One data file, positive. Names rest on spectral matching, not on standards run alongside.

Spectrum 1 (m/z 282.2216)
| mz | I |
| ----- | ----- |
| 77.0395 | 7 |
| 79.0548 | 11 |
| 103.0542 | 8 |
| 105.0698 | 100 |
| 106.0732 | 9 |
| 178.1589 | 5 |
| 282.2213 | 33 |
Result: Ion formula C20H28N+; adduct and structure open. RT = 838 s.
Fragment ions: 282.2213 C20H28N+ precursor; 178.1589 C12H20N+ (loss of C8H8); 105.0698 C8H9+ (loss of C12H19N); 103.0542 C8H7+ (loss of C12H21N); 79.0548 C6H7+; 77.0395 C6H5+

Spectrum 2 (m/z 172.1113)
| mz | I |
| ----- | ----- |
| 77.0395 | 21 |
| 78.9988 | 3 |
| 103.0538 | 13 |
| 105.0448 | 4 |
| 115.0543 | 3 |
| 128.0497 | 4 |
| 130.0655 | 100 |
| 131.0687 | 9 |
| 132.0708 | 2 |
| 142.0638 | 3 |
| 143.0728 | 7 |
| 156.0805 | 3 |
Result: Ion formula C12H14N+; adduct and structure open. RT = 865 s.
Fragment ions: 130.0655 C9H8N+ (loss of C3H6); 128.0497 C9H6N+ (loss of C3H8); 103.0538 C8H7+ (loss of C4H7N); 77.0395 C6H5+ (loss of C6H9N)

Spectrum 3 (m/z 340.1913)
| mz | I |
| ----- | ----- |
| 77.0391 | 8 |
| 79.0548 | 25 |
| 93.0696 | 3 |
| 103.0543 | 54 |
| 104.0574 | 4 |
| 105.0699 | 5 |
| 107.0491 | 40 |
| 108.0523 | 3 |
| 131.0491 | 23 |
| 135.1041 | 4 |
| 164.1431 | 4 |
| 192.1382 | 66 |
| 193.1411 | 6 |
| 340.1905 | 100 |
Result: Ion formula C21H26NO3+; adduct and structure open. RT = 737 s.
Fragment ions: 340.1905 C21H26NO3+ precursor; 192.1382 C12H18NO+ (loss of C9H8O2); 164.1431 C11H18N+ (loss of C10H8O3); 131.0491 C9H7O+; 107.0491 C7H7O+; 105.0699 C8H9+; 103.0543 C8H7+; 93.0696 C7H9+; 79.0548 C6H7+; 77.0391 C6H5+

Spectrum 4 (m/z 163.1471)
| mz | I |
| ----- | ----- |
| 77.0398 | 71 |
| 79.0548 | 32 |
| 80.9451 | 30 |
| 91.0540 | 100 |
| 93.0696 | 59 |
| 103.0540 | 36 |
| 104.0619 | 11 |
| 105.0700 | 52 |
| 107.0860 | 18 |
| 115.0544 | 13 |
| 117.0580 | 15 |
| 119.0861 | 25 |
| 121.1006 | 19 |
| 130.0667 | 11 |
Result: Ion formula C12H19+; adduct and structure open. RT = 866 s.
Fragment ions: 121.1006 C9H13+ (loss of C3H6); 119.0861 C9H11+ (loss of C3H8); 107.0860 C8H11+ (loss of C4H8); 105.0700 C8H9+ (loss of C4H10); 93.0696 C7H9+ (loss of C5H10); 91.0540 C7H7+ (loss of C5H12); 79.0548 C6H7+ (loss of C6H12); 77.0398 C6H5+ (loss of C6H14)

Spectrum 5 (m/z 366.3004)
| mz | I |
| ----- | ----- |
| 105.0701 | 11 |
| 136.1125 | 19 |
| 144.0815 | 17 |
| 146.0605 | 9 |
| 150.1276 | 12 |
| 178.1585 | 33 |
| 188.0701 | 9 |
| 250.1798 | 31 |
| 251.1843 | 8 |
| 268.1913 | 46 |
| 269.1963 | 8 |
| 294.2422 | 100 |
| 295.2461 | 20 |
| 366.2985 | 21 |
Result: Ion formula C22H40NO3+; adduct and structure open. RT = 869 s.
Fragment ions: 366.2985 C22H40NO3+ precursor; 294.2422 C18H32NO2+ (loss of C4H8O); 268.1913 C15H26NO3+ (loss of C7H14); 250.1798 C15H24NO2+ (loss of C7H16O); 178.1585 C12H20N+ (loss of C10H20O3); 150.1276 C10H16N+; 146.0605 C9H8NO+; 136.1125 C9H14N+; 105.0701 C8H9+

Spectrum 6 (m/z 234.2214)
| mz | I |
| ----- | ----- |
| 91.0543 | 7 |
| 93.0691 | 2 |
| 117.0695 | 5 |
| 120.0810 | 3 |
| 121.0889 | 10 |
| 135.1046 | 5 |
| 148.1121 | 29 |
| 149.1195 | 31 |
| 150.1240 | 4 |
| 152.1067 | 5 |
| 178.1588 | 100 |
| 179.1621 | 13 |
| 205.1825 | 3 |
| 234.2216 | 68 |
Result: Ion formula C16H28N+; adduct and structure open. Likely class: Pyridines and derivatives. RT = 722 s.
Fragment ions: 234.2216 C16H28N+ precursor; 178.1588 C12H20N+ (loss of C4H8); 148.1121 C10H14N+ (loss of C6H14); 117.0695 C9H9+ (loss of C7H19N); 91.0543 C7H7+ (loss of C9H21N)

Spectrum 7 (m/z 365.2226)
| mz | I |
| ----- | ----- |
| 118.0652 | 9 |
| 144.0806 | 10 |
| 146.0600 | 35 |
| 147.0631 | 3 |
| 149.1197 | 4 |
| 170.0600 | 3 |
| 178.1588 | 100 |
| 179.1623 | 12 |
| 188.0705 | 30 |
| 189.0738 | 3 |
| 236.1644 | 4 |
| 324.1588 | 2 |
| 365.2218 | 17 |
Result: Ion formula C23H29N2O2+; adduct and structure open. RT = 854 s.
Fragment ions: 365.2218 C23H29N2O2+ precursor; 236.1644 C14H22NO2+ (loss of C9H7N); 188.0705 C11H10NO2+ (loss of C12H19N); 178.1588 C12H20N+ (loss of C11H9NO2); 146.0600 C9H8NO+; 118.0652 C8H8N+

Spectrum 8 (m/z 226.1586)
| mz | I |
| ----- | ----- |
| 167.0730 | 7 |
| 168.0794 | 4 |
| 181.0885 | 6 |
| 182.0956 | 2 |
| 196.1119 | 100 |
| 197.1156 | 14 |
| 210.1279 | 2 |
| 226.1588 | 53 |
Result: Ion formula C16H20N+; adduct and structure open. RT = 742 s.
Fragment ions: 226.1588 C16H20N+ precursor; 196.1119 C14H14N+ (loss of C2H6)

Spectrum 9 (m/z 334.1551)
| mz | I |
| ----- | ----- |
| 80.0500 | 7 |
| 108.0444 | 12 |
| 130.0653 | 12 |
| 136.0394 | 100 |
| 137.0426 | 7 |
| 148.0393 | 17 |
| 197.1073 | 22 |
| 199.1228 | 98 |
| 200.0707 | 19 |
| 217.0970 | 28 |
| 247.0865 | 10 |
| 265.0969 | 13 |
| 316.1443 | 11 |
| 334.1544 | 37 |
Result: [M+H]+ of C20H19N3O2. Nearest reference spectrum Tilivalline, c1(O)cccc2c1NC(c1c[nH]c3ccccc13)C1CCCN1C2=O; the fit is partial, so an isomer is as likely. Belongs to Organoheterocyclic compounds / Benzodiazepines. RT = 753 s.
Fragment ions: 334.1544 C20H20N3O2+ precursor; 316.1443 C20H18N3O+ (loss of H2O); 247.0865 C16H11N2O+ (loss of C4H9NO); 217.0970 C12H13N2O2+ (loss of C8H7N); 200.0707 C12H10NO2+ (loss of C8H10N2); 199.1228 C13H15N2+ (loss of C7H5NO2); 197.1073 C13H13N2+ (loss of C7H7NO2); 148.0393 C8H6NO2+ (loss of C12H14N2); 136.0394 C7H6NO2+ (loss of C13H14N2); 130.0653 C9H8N+; 108.0444 C6H6NO+

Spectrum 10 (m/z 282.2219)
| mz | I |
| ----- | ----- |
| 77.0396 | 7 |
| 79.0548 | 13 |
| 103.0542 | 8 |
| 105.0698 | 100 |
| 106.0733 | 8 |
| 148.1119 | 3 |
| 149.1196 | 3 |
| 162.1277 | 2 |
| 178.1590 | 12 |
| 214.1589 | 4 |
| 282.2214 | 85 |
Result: Ion formula C20H28N+; adduct and structure open. RT = 883 s.
Fragment ions: 282.2214 C20H28N+ precursor; 214.1589 C15H20N+ (loss of C5H8); 178.1590 C12H20N+ (loss of C8H8); 105.0698 C8H9+ (loss of C12H19N); 103.0542 C8H7+ (loss of C12H21N); 79.0548 C6H7+; 77.0396 C6H5+

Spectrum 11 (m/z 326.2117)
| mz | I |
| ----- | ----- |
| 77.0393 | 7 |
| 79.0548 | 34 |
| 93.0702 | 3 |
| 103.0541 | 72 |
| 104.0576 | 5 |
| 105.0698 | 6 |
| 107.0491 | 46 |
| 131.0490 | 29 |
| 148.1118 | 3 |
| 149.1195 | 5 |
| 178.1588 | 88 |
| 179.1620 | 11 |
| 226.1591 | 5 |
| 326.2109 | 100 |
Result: Ion formula C21H28NO2+; adduct and structure open. Likely class: Phenylpropanoic acids. RT = 796 s.
Fragment ions: 326.2109 C21H28NO2+ precursor; 226.1591 C16H20N+ (loss of C5H8O2); 178.1588 C12H20N+ (loss of C9H8O2); 131.0490 C9H7O+ (loss of C12H21NO); 107.0491 C7H7O+; 105.0698 C8H9+; 103.0541 C8H7+; 79.0548 C6H7+; 77.0393 C6H5+

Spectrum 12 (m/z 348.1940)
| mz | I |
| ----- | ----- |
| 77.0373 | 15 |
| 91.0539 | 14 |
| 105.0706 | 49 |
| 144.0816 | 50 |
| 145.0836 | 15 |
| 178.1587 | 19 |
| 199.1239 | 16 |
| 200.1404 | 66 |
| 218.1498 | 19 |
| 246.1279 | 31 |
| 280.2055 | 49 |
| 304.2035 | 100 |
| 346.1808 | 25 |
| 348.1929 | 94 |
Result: Ion formula C21H27NNaO2+; adduct and structure open. Another ion of the same compound would help confirm this. RT = 869 s.
Fragment ions: 348.1929 C21H27NNaO2+ precursor; 304.2035 C20H27NNa+ (loss of CO2); 246.1279 C18H16N+ (loss of C3H11NaO2); 218.1498 C12H21NNaO+ (loss of C9H6O); 200.1404 C12H19NNa+ (loss of C9H8O2); 178.1587 C12H20N+ (loss of C9H7NaO2); 105.0706 C8H9+; 91.0539 C7H7+

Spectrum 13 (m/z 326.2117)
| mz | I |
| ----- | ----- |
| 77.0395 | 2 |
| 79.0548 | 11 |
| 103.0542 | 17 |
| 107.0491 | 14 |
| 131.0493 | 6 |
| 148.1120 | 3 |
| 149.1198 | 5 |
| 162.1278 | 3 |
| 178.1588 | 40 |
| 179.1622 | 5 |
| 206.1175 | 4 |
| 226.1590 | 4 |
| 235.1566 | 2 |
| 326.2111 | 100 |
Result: Ion formula C21H28NO2+; adduct and structure open. Likely class: Phenylpropanoic acids. RT = 873 s.
Fragment ions: 326.2111 C21H28NO2+ precursor; 226.1590 C16H20N+ (loss of C5H8O2); 206.1175 C12H16NO2+ (loss of C9H12); 178.1588 C12H20N+ (loss of C9H8O2); 162.1278 C11H16N+ (loss of C10H12O2); 148.1120 C10H14N+ (loss of C11H14O2); 131.0493 C9H7O+ (loss of C12H21NO); 107.0491 C7H7O+; 103.0542 C8H7+; 79.0548 C6H7+; 77.0395 C6H5+

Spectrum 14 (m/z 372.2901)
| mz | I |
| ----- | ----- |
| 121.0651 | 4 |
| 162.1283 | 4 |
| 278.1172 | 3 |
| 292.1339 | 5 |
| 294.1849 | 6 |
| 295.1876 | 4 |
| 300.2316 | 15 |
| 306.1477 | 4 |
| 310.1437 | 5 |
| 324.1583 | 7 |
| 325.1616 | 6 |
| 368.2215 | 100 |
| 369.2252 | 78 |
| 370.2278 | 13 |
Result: Unknown. RT = 856 s

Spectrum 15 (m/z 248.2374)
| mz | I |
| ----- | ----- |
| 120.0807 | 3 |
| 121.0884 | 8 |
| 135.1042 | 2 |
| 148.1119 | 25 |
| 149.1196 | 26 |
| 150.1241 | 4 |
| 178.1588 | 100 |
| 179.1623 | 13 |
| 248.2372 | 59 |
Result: Ion formula C17H30N+; adduct and structure open. RT = 854 s.
Fragment ions: 248.2372 C17H30N+ precursor; 178.1588 C12H20N+ (loss of C5H10); 148.1119 C10H14N+ (loss of C7H16)

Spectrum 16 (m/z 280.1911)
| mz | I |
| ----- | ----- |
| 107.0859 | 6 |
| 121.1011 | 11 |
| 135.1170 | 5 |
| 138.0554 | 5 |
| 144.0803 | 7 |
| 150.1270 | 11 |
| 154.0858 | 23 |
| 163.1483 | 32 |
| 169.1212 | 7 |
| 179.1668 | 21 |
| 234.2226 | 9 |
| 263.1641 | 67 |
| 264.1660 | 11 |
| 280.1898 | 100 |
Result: Ion formula probably C16H26NO3+. RT = 815 s.
Fragment ions: 280.1898 C16H26NO3+ precursor; 263.1641 C16H23O3+ (loss of NH3); 169.1212 C10H17O2+ (loss of C6H9NO); 163.1483 C12H19+ (loss of C4H7NO3); 154.0858 C8H12NO2+ (loss of C8H14O); 150.1270 C10H16N+ (loss of C6H10O3); 138.0554 C7H8NO2+ (loss of C9H18O); 135.1170 C10H15+ (loss of C6H11NO3); 121.1011 C9H13+ (loss of C7H13NO3); 107.0859 C8H11+ (loss of C8H15NO3)

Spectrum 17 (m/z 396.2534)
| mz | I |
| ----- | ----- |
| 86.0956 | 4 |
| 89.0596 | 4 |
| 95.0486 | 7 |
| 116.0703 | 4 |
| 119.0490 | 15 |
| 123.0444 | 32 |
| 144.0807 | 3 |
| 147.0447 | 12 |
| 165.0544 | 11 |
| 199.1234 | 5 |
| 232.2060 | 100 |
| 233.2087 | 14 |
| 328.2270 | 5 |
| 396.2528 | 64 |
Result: Ion formula C25H34NO3+; adduct and structure open. RT = 807 s.
Fragment ions: 396.2528 C25H34NO3+ precursor; 328.2270 C21H30NO2+ (loss of C4H4O); 232.2060 C16H26N+ (loss of C9H8O3); 165.0544 C9H9O3+; 147.0447 C9H7O2+; 123.0444 C7H7O2+; 119.0490 C8H7O+; 116.0703 C5H10NO2+; 95.0486 C6H7O+

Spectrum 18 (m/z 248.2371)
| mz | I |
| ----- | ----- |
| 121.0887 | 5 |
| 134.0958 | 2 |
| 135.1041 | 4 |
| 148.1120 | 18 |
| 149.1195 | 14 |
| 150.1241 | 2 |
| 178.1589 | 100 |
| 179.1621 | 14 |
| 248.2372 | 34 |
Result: Ion formula C17H30N+; adduct and structure open. RT = 786 s.
Fragment ions: 248.2372 C17H30N+ precursor; 178.1589 C12H20N+ (loss of C5H10); 148.1120 C10H14N+ (loss of C7H16)

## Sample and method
Organism: Xenorhabdus eapokensis
MS platform: impact
Material: bacterial culture extract
Method: UPLC-ESI-qTOF Impact II, positive mode
Extract: n-butanol extract of XAD-16 resin
Dataset: Xenorhabdus eapokensis
